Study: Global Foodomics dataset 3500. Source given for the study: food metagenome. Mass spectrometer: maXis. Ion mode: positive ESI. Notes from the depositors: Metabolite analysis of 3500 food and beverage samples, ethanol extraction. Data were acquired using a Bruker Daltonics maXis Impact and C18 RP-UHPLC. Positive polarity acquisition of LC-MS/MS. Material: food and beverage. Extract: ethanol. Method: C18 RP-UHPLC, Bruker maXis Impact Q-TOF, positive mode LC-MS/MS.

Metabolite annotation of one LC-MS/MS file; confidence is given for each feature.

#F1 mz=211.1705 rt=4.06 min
175.148, 10; 152.116, 5; 151.150, 11 C11H19+ (C2H4O2 lost); 151.112, 39; 149.133, 6 C11H17+ (C2H6O2 lost); 149.098, 5 C10H13O+ (C3H10O lost); 145.103, 13 C11H13+ (C2H10O2 lost); 137.097, 21 C9H13O+ (C4H10O lost); 136.122, 9; 135.118, 45 C10H15+ (C3H8O2 lost); 135.082, 7; 134.107, 7; 133.102, 27 C10H13+ (C3H10O2 lost); 123.118, 11 C9H15+ (C4H8O2 lost); 123.082, 40; 122.075, 6; 121.103, 15; 120.093, 10; 119.087, 23; 117.069, 5; 111.082, 6; 110.106, 7; 109.102, 100 C8H13+; 109.065, 14 C7H9O+; 107.086, 37 C8H11+; 107.048, 6; 106.078, 7; 105.070, 29; 95.087, 35 C7H11+; 95.049, 6 C6H7O+; 93.071, 25 C7H9+; 91.056, 19 C7H7+; 83.049, 7 C5H7O+; 81.071, 29 C6H9+; 79.056, 9 C6H7+; 67.055, 15 C5H7+
Interpretation: Ion formula C13H23O2+; adduct and structure open.

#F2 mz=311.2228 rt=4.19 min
276.205, 14; 275.202, 81 C18H27O2+ (2 H2O lost); 257.190, 24; 235.170, 40 C15H23O2+ (C3H8O2 lost); 217.159, 19; 199.149, 36 C15H19+; 183.118, 14; 173.134, 22; 171.118, 24 C13H15+; 163.113, 15 C11H15O+; 161.134, 24 C12H17+; 161.097, 18 C11H13O+; 159.118, 48 C12H15+; 157.102, 38 C12H13+; 149.133, 13 C11H17+; 149.097, 20 C10H13O+; 147.118, 82 C11H15+; 146.106, 13; 145.102, 96 C11H13+; 143.086, 28 C11H11+; 135.118, 30 C10H15+; 133.102, 95 C10H13+; 131.086, 73 C10H11+; 129.070, 16 C10H9+; 121.102, 53 C9H13+; 119.087, 90 C9H11+; 117.071, 25 C9H9+; 109.103, 19 C8H13+; 107.086, 87 C8H11+; 105.071, 100 C8H9+; 99.081, 16 C6H11O+; 95.087, 47 C7H11+; 93.071, 67 C7H9+; 91.055, 55 C7H7+; 81.071, 58 C6H9+; 79.055, 33 C6H7+
Interpretation: Ion formula C18H31O4+; adduct and structure open. Likely class: Fatty Acyls.

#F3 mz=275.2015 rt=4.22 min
275.200, 41 C18H27O2+ precursor; 273.187, 10; 213.163, 8; 203.182, 12 C15H23+ (C3H4O2 lost); 199.148, 11; 185.131, 9; 175.115, 8; 161.134, 29 C12H17+; 161.098, 9 C11H13O+; 159.117, 28; 157.103, 12 C12H13+; 153.020, 23; 148.122, 8; 147.118, 65 C11H15+; 147.081, 13 C10H11O+; 147.044, 8 C9H7O2+; 145.103, 46 C11H13+; 143.086, 20 C11H11+; 135.118, 14 C10H15+; 135.081, 11 C9H11O+; 134.105, 8; 133.102, 62 C10H13+; 132.092, 8; 131.086, 39 C10H11+; 129.069, 12; 121.103, 14 C9H13+; 119.086, 50 C9H11+; 117.071, 30 C9H9+; 109.103, 12 C8H13+; 107.086, 18 C8H11+; 105.071, 100 C8H9+; 95.086, 15 C7H11+; 93.072, 25 C7H9+; 91.055, 44 C7H7+; 81.072, 13; 79.056, 20 C6H7+
Interpretation: Ion formula C18H27O2+; adduct and structure open. May be an in-source fragment. Possibly an in-source product of F2.

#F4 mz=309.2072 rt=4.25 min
275.204, 24; 273.185, 22 C18H25O2+ (2 H2O lost); 199.149, 19 C15H19+; 185.134, 20; 183.118, 18; 175.148, 22; 173.133, 38; 171.116, 42; 163.112, 34 C11H15O+; 161.097, 18 C11H13O+; 159.118, 93 C12H15+; 157.102, 45 C12H13+; 149.096, 32; 147.118, 67 C11H15+; 145.103, 84 C11H13+; 143.086, 30 C11H11+; 135.118, 38 C10H15+; 135.079, 21; 133.102, 83 C10H13+; 131.087, 95 C10H11+; 125.097, 21 C8H13O+; 123.082, 23; 121.102, 39 C9H13+; 121.065, 17; 119.087, 100 C9H11+; 117.071, 48 C9H9+; 109.102, 21 C8H13+; 107.087, 84 C8H11+; 107.051, 31 C7H7O+; 105.071, 95 C8H9+; 97.066, 25 C6H9O+; 95.087, 52 C7H11+; 93.071, 59 C7H9+; 91.055, 48 C7H7+; 81.071, 78 C6H9+; 79.055, 43 C6H7+
Interpretation: Ion formula C18H29O4+; adduct and structure open.

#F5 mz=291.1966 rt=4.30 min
275.203, 21; 255.175, 18 C18H23O+ (2 H2O lost); 213.162, 21; 173.134, 21 C13H17+; 171.118, 26 C13H15+; 163.113, 15 C11H15O+; 161.097, 15 C11H13O+; 159.118, 60 C12H15+; 157.102, 19 C12H13+; 149.097, 23 C10H13O+; 147.117, 31 C11H15+; 147.081, 14 C10H11O+; 145.102, 96 C11H13+; 143.087, 28 C11H11+; 135.118, 15 C10H15+; 135.082, 19 C9H11O+; 133.102, 61 C10H13+; 131.087, 78 C10H11+; 130.078, 16 C10H10+•; 129.069, 16; 123.082, 29; 121.102, 35 C9H13+; 121.066, 16 C8H9O+; 119.087, 80 C9H11+; 117.070, 61 C9H9+; 109.102, 14 C8H13+; 109.066, 23 C7H9O+; 107.086, 31 C8H11+; 107.050, 16 C7H7O+; 105.071, 100 C8H9+; 95.087, 23 C7H11+; 95.050, 16 C6H7O+; 93.071, 65 C7H9+; 91.056, 77 C7H7+; 81.071, 34 C6H9+; 79.056, 32 C6H7+
Interpretation: Ion formula C18H27O3+; adduct and structure open.
Possible structures for C18H26O3 [M+H]+ (probability): CCC=CC=C1C(=O)C=CC1CCCCCCCC(=O)O, p=0.22; something else, p=0.78

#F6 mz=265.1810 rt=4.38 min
205.162, 14; 191.107, 9; 187.148, 63; 185.133, 16 C14H17+ (C2H8O3 lost); 173.098, 12; 161.135, 36; 159.117, 16; 158.109, 10; 157.103, 13; 155.085, 17; 149.097, 19 C10H13O+; 147.117, 41 C11H15+; 145.103, 70 C11H13+; 143.087, 20 C11H11+; 141.069, 12; 135.118, 15 C10H15+; 135.082, 9 C9H11O+; 134.106, 13; 133.103, 49 C10H13+; 132.091, 15; 131.086, 100 C10H11+; 129.070, 34 C10H9+; 121.102, 21 C9H13+; 119.085, 62; 117.071, 47 C9H9+; 109.102, 20 C8H13+; 109.066, 16 C7H9O+; 107.086, 59 C8H11+; 105.071, 60 C8H9+; 95.086, 31 C7H11+; 93.071, 31 C7H9+; 91.055, 57 C7H7+; 83.049, 10 C5H7O+; 81.070, 22 C6H9+; 79.055, 35 C6H7+; 67.056, 10
Interpretation: Ion formula C16H25O3+; adduct and structure open.

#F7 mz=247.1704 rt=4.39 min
247.172, 10 C16H23O2+ precursor; 229.161, 7 C16H21O+ (H2O lost); 201.164, 8; 188.153, 7; 187.149, 100 C14H19+ (C2H4O2 lost); 185.132, 17; 183.120, 7; 175.112, 13 C12H15O+ (C4H8O lost); 171.117, 7 C13H15+ (C3H8O2 lost); 169.100, 8; 159.118, 36 C12H15+ (C4H8O2 lost); 157.101, 21; 149.099, 10; 147.117, 17; 146.108, 7; 145.103, 56 C11H13+; 143.086, 12 C11H11+; 133.102, 22 C10H13+; 132.088, 9; 131.087, 70 C10H11+; 130.077, 8; 129.072, 9; 128.062, 7; 121.101, 7; 119.087, 25 C9H11+; 117.071, 40 C9H9+; 109.103, 11 C8H13+; 109.065, 10 C7H9O+; 108.091, 8; 107.087, 11 C8H11+; 105.072, 38; 103.056, 6 C8H7+; 95.087, 12 C7H11+; 93.070, 9 C7H9+; 91.055, 27 C7H7+; 79.055, 12 C6H7+
Interpretation: Ion formula C16H23O2+; adduct and structure open.

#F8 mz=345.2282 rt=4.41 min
291.194, 17; 187.115, 18; 185.134, 20 C14H17+; 173.134, 25 C13H17+; 171.118, 21 C13H15+; 169.100, 20; 163.116, 26; 161.135, 41 C12H17+; 161.098, 19 C11H13O+; 159.118, 34 C12H15+; 151.077, 34 C9H11O2+; 149.132, 21; 149.098, 35 C10H13O+; 147.118, 24 C11H15+; 147.081, 16 C10H11O+; 145.102, 70 C11H13+; 143.087, 20 C11H11+; 137.097, 15 C9H13O+; 135.117, 19; 133.102, 43 C10H13+; 131.086, 34 C10H11+; 123.081, 100; 121.103, 35 C9H13+; 119.086, 22 C9H11+; 117.071, 16 C9H9+; 109.102, 16 C8H13+; 109.067, 25; 107.087, 84 C8H11+; 107.049, 27 C7H7O+; 105.071, 47 C8H9+; 97.068, 19; 95.087, 37 C7H11+; 93.071, 33 C7H9+; 91.055, 33 C7H7+; 81.071, 55 C6H9+; 79.055, 24 C6H7+
Interpretation: Tentative composition C18H33O6+.

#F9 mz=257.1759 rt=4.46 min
185.133, 10 C14H17+ (H8O4 lost); 179.143, 11; 175.149, 8 C13H19+ (CH6O4 lost); 162.136, 9; 161.134, 100 C12H17+ (C2H8O4 lost); 161.096, 5; 159.117, 11 C12H15+ (C2H10O4 lost); 157.102, 7 C12H13+; 147.119, 6; 147.081, 10; 143.086, 8 C11H11+; 135.118, 37 C10H15+; 134.104, 5; 133.103, 43 C10H13+; 133.066, 5 C9H9O+; 131.087, 10 C10H11+; 129.071, 13 C10H9+; 123.081, 11; 121.101, 13 C9H13+; 120.091, 6; 119.087, 92 C9H11+; 117.071, 10 C9H9+; 111.044, 10 C6H7O2+; 109.103, 10 C8H13+; 109.065, 7 C7H9O+; 107.086, 21 C8H11+; 106.075, 6; 105.071, 63 C8H9+; 97.066, 8 C6H9O+; 95.086, 44 C7H11+; 93.070, 40 C7H9+; 91.055, 43 C7H7+; 83.050, 6 C5H7O+; 81.071, 19 C6H9+; 79.055, 26 C6H7+; 67.055, 8 C5H7+
Interpretation: C14H25O4+; most likely C14H24O4 as [M+H]+. No structure assigned.

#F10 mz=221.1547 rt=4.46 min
203.144, 4 C14H19O+ (H2O lost); 185.132, 7; 175.149, 12 C13H19+ (CH2O2 lost); 165.094, 3; 162.137, 12; 161.133, 100 C12H17+ (C2H4O2 lost); 159.117, 12 C12H15+ (C2H6O2 lost); 157.105, 5; 149.098, 3; 147.119, 7 C11H15+ (C3H6O2 lost); 147.082, 6 C10H11O+ (C4H10O lost); 143.086, 6 C11H11+ (C3H10O2 lost); 135.082, 4 C9H11O+ (C5H10O lost); 133.102, 35 C10H13+ (C4H8O2 lost); 133.064, 3; 132.091, 6; 131.086, 11 C10H11+ (C4H10O2 lost); 129.065, 4; 128.062, 9; 123.080, 4; 121.099, 7; 120.088, 4; 119.086, 85 C9H11+; 117.071, 14 C9H9+; 115.055, 6 C9H7+; 110.069, 3; 107.085, 6 C8H11+; 105.070, 57 C8H9+; 103.056, 5 C8H7+; 97.066, 4; 95.087, 10 C7H11+; 93.070, 22 C7H9+; 92.060, 4; 91.055, 50 C7H7+; 81.071, 13 C6H9+; 79.055, 14 C6H7+
Interpretation: C14H21O2+; most likely C14H20O2 as [M+H]+. No structure assigned.
Possible structures for C14H20O2 [M+H]+ (probability): C=C1CCC=C(C)CCC2CC(=O)OCC12, p=0.11; C=C1CCCC2(C)CC3OC(=O)CC3CC12, p=0.06; something else, p=0.83

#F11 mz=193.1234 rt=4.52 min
175.113, 26 C12H15O+ (H2O lost); 157.102, 24 C12H13+ (2 H2O lost); 149.098, 32 C10H13O+ (C2H4O lost); 147.117, 30 C11H15+ (CH2O2 lost); 147.082, 6 C10H11O+ (C2H6O lost); 142.079, 9; 141.071, 5 C11H9+ (CH8O2 lost); 135.045, 18; 134.106, 7; 133.102, 80 C10H13+ (C2H4O2 lost); 133.067, 7 C9H9O+ (C3H8O lost); 132.089, 5; 131.086, 46 C10H11+ (C2H6O2 lost); 130.076, 7; 129.070, 38 C10H9+ (C2H8O2 lost); 128.064, 8; 123.082, 7; 121.101, 14 C9H13+ (C3H4O2 lost); 119.086, 21 C9H11+ (C3H6O2 lost); 118.079, 5; 117.071, 7 C9H9+ (C3H8O2 lost); 116.063, 8; 115.056, 10 C9H7+ (C3H10O2 lost); 107.086, 17 C8H11+ (C4H6O2 lost); 107.050, 21 C7H7O+ (C5H10O lost); 106.075, 9; 105.071, 87 C8H9+ (C4H8O2 lost); 103.055, 6 C8H7+ (C4H10O2 lost); 95.086, 7 C7H11+ (C5H6O2 lost); 95.050, 7 C6H7O+ (C6H10O lost); 93.071, 19 C7H9+; 92.060, 7; 91.055, 100 C7H7+; 81.072, 11 C6H9+; 79.056, 35 C6H7+; 77.040, 6 C6H5+
Interpretation: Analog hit: acremine A | CC(C)(O)C=CC1=CC(=O)C(C)(O)CC1O | [M+H-H2O]+ | delta -15.9949 | -O. Ion formula C12H17O2+. The formula is firmer than the structure.

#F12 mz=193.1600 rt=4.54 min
175.111, 9; 157.102, 12; 151.114, 10 C10H15O+ (C3H6 lost); 149.134, 13 C11H17+ (C2H4O lost); 149.097, 31 C10H13O+ (C3H8 lost); 147.118, 18 C11H15+ (C2H6O lost); 145.102, 10 C11H13+ (C2H8O lost); 142.078, 12; 137.097, 13 C9H13O+ (C4H8 lost); 135.118, 59 C10H15+ (C3H6O lost); 135.045, 12; 134.106, 11; 133.102, 73 C10H13+ (C3H8O lost); 131.087, 34 C10H11+ (C3H10O lost); 129.071, 17; 128.063, 10; 123.081, 53; 121.101, 17; 119.086, 51 C9H11+ (C4H10O lost); 117.071, 13; 109.102, 30 C8H13+ (C5H8O lost); 109.065, 12 C7H9O+ (C6H12 lost); 108.091, 10; 107.086, 63 C8H11+ (C5H10O lost); 107.050, 30 C7H7O+ (C6H14 lost); 106.076, 9; 105.071, 96 C8H9+ (C5H12O lost); 97.065, 9 C6H9O+ (C7H12 lost); 95.086, 33 C7H11+ (C6H10O lost); 95.050, 11 C6H7O+ (C7H14 lost); 93.071, 45 C7H9+; 92.058, 9; 91.056, 100 C7H7+; 81.071, 25 C6H9+; 79.055, 36 C6H7+; 77.039, 10 C6H5+
Interpretation: Ion formula C13H21O+; adduct and structure open.

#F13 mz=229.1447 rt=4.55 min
179.039, 7; 175.112, 17 C12H15O+ (3 H2O lost); 161.029, 6; 157.101, 28 C12H13+ (H8O4 lost); 150.100, 6; 149.097, 31 C10H13O+ (C2H8O3 lost); 147.118, 31 C11H15+ (CH6O4 lost); 145.102, 11 C11H13+ (CH8O4 lost); 142.078, 15 C11H10+•; 141.068, 10; 137.098, 9 C9H13O+ (C3H8O3 lost); 134.106, 6; 133.102, 65 C10H13+ (C2H8O4 lost); 131.086, 75 C10H11+ (C2H10O4 lost); 129.071, 43 C10H9+; 128.062, 12 C10H8+•; 123.082, 24; 121.103, 18 C9H13+; 120.090, 7; 119.086, 49 C9H11+; 117.071, 12 C9H9+; 116.063, 9; 109.103, 6 C8H13+; 109.067, 10 C7H9O+; 107.086, 36 C8H11+; 107.050, 11 C7H7O+; 105.071, 96 C8H9+; 97.067, 7; 95.086, 13 C7H11+; 95.050, 10 C6H7O+; 93.071, 39 C7H9+; 91.055, 100 C7H7+; 83.050, 8 C5H7O+; 81.071, 29 C6H9+; 79.055, 29 C6H7+; 67.056, 7
Interpretation: Ion formula C12H21O4+; adduct and structure open.

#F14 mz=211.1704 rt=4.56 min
193.160, 5 C13H21O+ (H2O lost); 175.150, 4; 152.116, 5; 151.149, 8 C11H19+ (C2H4O2 lost); 151.113, 35 C10H15O+ (C3H8O lost); 145.102, 5 C11H13+ (C2H10O2 lost); 137.097, 18 C9H13O+ (C4H10O lost); 135.118, 35 C10H15+ (C3H8O2 lost); 135.081, 5; 133.102, 30 C10H13+ (C3H10O2 lost); 131.087, 6 C10H11+ (C3H12O2 lost); 125.096, 4 C8H13O+ (C5H10O lost); 124.085, 5; 123.118, 10 C9H15+ (C4H8O2 lost); 123.081, 48; 122.074, 6; 121.102, 13 C9H13+ (C4H10O2 lost); 121.066, 5; 120.092, 4; 119.086, 27; 117.070, 5; 111.081, 6 C7H11O+; 110.106, 7; 109.102, 100 C8H13+; 109.066, 24 C7H9O+; 108.057, 5; 107.087, 42 C8H11+; 105.071, 31 C8H9+; 95.087, 45 C7H11+; 95.050, 7 C6H7O+; 93.071, 18 C7H9+; 91.055, 27 C7H7+; 83.050, 6 C5H7O+; 81.071, 40 C6H9+; 79.055, 17 C6H7+; 67.055, 18 C5H7+
Interpretation: C13H23O2+; most likely C13H22O2 as [M+H]+. No structure assigned.

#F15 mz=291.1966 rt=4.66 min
291.196, 8 C18H27O3+ precursor; 195.116, 7; 185.133, 8 C14H17+; 173.135, 7; 171.118, 12 C13H15+; 159.118, 33 C12H15+; 157.103, 16 C12H13+; 155.088, 6 C12H11+; 147.118, 19 C11H15+; 146.106, 11; 145.102, 84 C11H13+; 144.093, 11; 143.087, 23 C11H11+; 134.108, 6; 133.102, 52 C10H13+; 132.091, 12; 131.086, 83 C10H11+; 130.079, 20 C10H10+•; 129.071, 24 C10H9+; 128.063, 13 C10H8+•; 121.102, 7 C9H13+; 120.089, 6; 119.087, 49 C9H11+; 118.077, 9; 117.071, 53 C9H9+; 116.063, 10 C9H8+•; 115.054, 11; 107.086, 17 C8H11+; 106.075, 7; 105.071, 100 C8H9+; 103.055, 9 C8H7+; 95.086, 6 C7H11+; 93.071, 21 C7H9+; 91.055, 72 C7H7+; 81.071, 11 C6H9+; 79.056, 13 C6H7+
Interpretation: Ion formula C18H27O3+; adduct and structure open.

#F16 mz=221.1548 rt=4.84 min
185.133, 5 C14H17+ (2 H2O lost); 175.147, 8; 162.137, 10; 161.134, 100 C12H17+ (C2H4O2 lost); 161.097, 5 C11H13O+ (C3H8O lost); 159.118, 14 C12H15+ (C2H6O2 lost); 151.111, 11; 147.118, 4; 145.103, 7 C11H13+ (C3H8O2 lost); 143.087, 8 C11H11+ (C3H10O2 lost); 137.098, 6 C9H13O+ (C5H8O lost); 134.104, 3; 133.102, 40 C10H13+ (C4H8O2 lost); 132.093, 4; 131.087, 9 C10H11+ (C4H10O2 lost); 131.003, 5; 129.070, 4; 123.081, 3; 121.103, 6 C9H13+; 120.090, 7; 119.087, 79 C9H11+; 118.078, 3; 117.071, 8 C9H9+; 109.065, 8 C7H9O+; 107.087, 9 C8H11+; 106.076, 4; 105.071, 40 C8H9+; 97.065, 4; 95.086, 12 C7H11+; 95.050, 4; 94.074, 6; 93.070, 16 C7H9+; 91.055, 46 C7H7+; 81.071, 10 C6H9+; 81.035, 3; 79.056, 12 C6H7+
Interpretation: Ion formula C14H21O2+; adduct and structure open.
Possible structures for C14H20O2 [M+H]+ (probability): C=C1CCC=C(C)CCC2CC(=O)OCC12, p=0.11; C=C1CCCC2(C)CC3OC(=O)CC3CC12, p=0.06; something else, p=0.83

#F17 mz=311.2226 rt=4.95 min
275.201, 28; 201.130, 17; 187.149, 16; 185.133, 22; 183.117, 21; 174.137, 14; 173.133, 41; 171.120, 19; 163.114, 22 C11H15O+; 161.133, 36 C12H17+; 159.118, 100 C12H15+; 157.103, 46 C12H13+; 151.075, 14; 149.132, 27; 149.096, 19; 147.118, 73 C11H15+; 145.102, 65 C11H13+; 143.088, 19 C11H11+; 137.096, 14; 135.118, 34 C10H15+; 135.081, 17 C9H11O+; 133.102, 79 C10H13+; 131.086, 70 C10H11+; 129.070, 19 C10H9+; 123.081, 45; 121.102, 39 C9H13+; 119.086, 89 C9H11+; 117.070, 48 C9H9+; 109.101, 33 C8H13+; 107.086, 60 C8H11+; 105.071, 80 C8H9+; 95.087, 62 C7H11+; 93.071, 44 C7H9+; 91.055, 62 C7H7+; 81.070, 32 C6H9+; 79.055, 33 C6H7+
Interpretation: C18H31O4+; most likely C18H30O4 as [M+H]+. No structure assigned.

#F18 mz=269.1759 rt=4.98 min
269.175, 20 C15H25O4+ precursor; 177.128, 19 C12H17O+ (C3H8O3 lost); 161.134, 9 C12H17+; 160.077, 10; 159.117, 58 C12H15+; 149.134, 44 C11H17+; 135.118, 18 C10H15+; 135.082, 7 C9H11O+; 134.105, 7; 133.102, 49 C10H13+; 132.090, 7; 131.087, 68 C10H11+; 123.118, 19 C9H15+; 121.102, 23 C9H13+; 119.087, 10 C9H11+; 117.071, 25 C9H9+; 111.082, 11 C7H11O+; 109.102, 14 C8H13+; 109.066, 9 C7H9O+; 108.091, 10; 107.087, 81 C8H11+; 105.071, 46 C8H9+; 97.065, 22 C6H9O+; 95.086, 49 C7H11+; 95.050, 9 C6H7O+; 94.074, 12; 93.071, 92 C7H9+; 91.055, 75 C7H7+; 83.087, 10 C6H11+; 83.050, 15 C5H7O+; 82.074, 7; 81.071, 100 C6H9+; 79.055, 61 C6H7+; 77.040, 12 C6H5+; 69.071, 9 C5H9+; 67.055, 23 C5H7+
Interpretation: Ion formula C15H25O4+; adduct and structure open.
